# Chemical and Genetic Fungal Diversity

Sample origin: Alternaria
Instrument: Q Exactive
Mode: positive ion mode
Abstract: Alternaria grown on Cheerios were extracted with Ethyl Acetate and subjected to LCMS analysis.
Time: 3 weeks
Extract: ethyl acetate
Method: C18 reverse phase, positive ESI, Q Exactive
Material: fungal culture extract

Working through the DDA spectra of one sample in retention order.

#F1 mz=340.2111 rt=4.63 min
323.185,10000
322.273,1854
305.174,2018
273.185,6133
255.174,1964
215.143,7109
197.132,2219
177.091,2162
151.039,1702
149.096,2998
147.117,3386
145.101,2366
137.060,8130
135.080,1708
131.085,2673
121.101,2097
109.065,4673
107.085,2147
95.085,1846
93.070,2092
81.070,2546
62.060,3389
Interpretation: Ion formula C18H30NO5+; adduct and structure open. Confidence 0.99.
Assigned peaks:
323.185: C18H27O5+
305.174: C18H25O4+
215.143: C15H19O+
197.132: C15H17+
177.091: C11H13O2+
151.039: C8H7O3+
149.096: C10H13O+
147.117: C11H15+
145.101: C11H13+
137.060: C8H9O2+
135.080: C9H11O+
131.085: C10H11+
109.065: C7H9O+
107.085: C8H11+
95.085: C7H11+
93.070: C7H9+
81.070: C6H9+

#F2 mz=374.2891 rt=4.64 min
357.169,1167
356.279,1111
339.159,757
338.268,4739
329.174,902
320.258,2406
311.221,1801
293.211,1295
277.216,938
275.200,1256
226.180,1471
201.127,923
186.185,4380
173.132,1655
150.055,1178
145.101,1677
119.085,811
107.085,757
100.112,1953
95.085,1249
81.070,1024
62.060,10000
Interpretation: C20H40NO5+; most likely C20H39NO5 as [M+H]+. No structure assigned. Confidence 0.93.
Assigned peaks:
356.279: C20H38NO4+
338.268: C20H36NO3+
320.258: C20H34NO2+
311.221: C18H31O4+
293.211: C18H29O3+
277.216: C18H29O2+
275.200: C18H27O2+
226.180: C13H24NO2+
201.127: C14H17O+
186.185: C11H24NO+
173.132: C13H17+
150.055: C8H8NO2+
145.101: C11H13+
119.085: C9H11+
107.085: C8H11+
100.112: C6H14N+
95.085: C7H11+
81.070: C6H9+
62.060: C2H8NO+

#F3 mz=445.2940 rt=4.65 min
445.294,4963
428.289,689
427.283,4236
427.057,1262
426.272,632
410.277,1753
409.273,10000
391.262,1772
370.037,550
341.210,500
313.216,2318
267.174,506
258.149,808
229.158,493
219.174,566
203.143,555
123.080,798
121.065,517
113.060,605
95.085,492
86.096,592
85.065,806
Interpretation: Ion formula C27H41O5+; adduct and structure open. Confidence 1.00.
Assigned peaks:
445.294: precursor
427.283: C27H39O4+
409.273: C27H37O3+
391.262: C27H35O2+
341.210: C22H29O3+
313.216: C21H29O2+
267.174: C19H23O+
229.158: C16H21O+
219.174: C15H23O+
203.143: C14H19O+
123.080: C8H11O+
121.065: C8H9O+
113.060: C6H9O2+
95.085: C7H11+
85.065: C5H9O+

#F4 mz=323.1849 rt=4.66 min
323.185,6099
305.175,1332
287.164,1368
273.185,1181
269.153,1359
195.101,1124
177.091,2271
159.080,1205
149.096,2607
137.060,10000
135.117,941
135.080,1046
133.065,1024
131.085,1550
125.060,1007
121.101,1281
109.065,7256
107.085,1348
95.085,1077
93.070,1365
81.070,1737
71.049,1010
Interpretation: Ion formula C18H27O5+; adduct and structure open. Confidence 0.99.
Assigned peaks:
323.185: precursor
305.175: C18H25O4+
287.164: C18H23O3+
269.153: C18H21O2+
195.101: C11H15O3+
177.091: C11H13O2+
159.080: C11H11O+
149.096: C10H13O+
137.060: C8H9O2+
135.117: C10H15+
135.080: C9H11O+
133.065: C9H9O+
131.085: C10H11+
125.060: C7H9O2+
109.065: C7H9O+
107.085: C8H11+
95.085: C7H11+
93.070: C7H9+
81.070: C6H9+
71.049: C4H7O+

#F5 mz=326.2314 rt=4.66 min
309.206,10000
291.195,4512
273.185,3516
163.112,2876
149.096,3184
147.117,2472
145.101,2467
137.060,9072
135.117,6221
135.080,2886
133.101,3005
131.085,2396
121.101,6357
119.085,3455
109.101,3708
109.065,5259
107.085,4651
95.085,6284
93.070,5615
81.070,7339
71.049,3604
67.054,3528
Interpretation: C18H32NO4+; most likely C18H28O4 as [M+NH4]+. No structure assigned. Confidence 0.96.
Assigned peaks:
309.206: C18H29O4+
291.195: C18H27O3+
273.185: C18H25O2+
163.112: C11H15O+
149.096: C10H13O+
147.117: C11H15+
145.101: C11H13+
137.060: C8H9O2+
135.117: C10H15+
135.080: C9H11O+
133.101: C10H13+
131.085: C10H11+
119.085: C9H11+
109.101: C8H13+
109.065: C7H9O+
107.085: C8H11+
95.085: C7H11+
93.070: C7H9+
81.070: C6H9+
71.049: C4H7O+
67.054: C5H7+
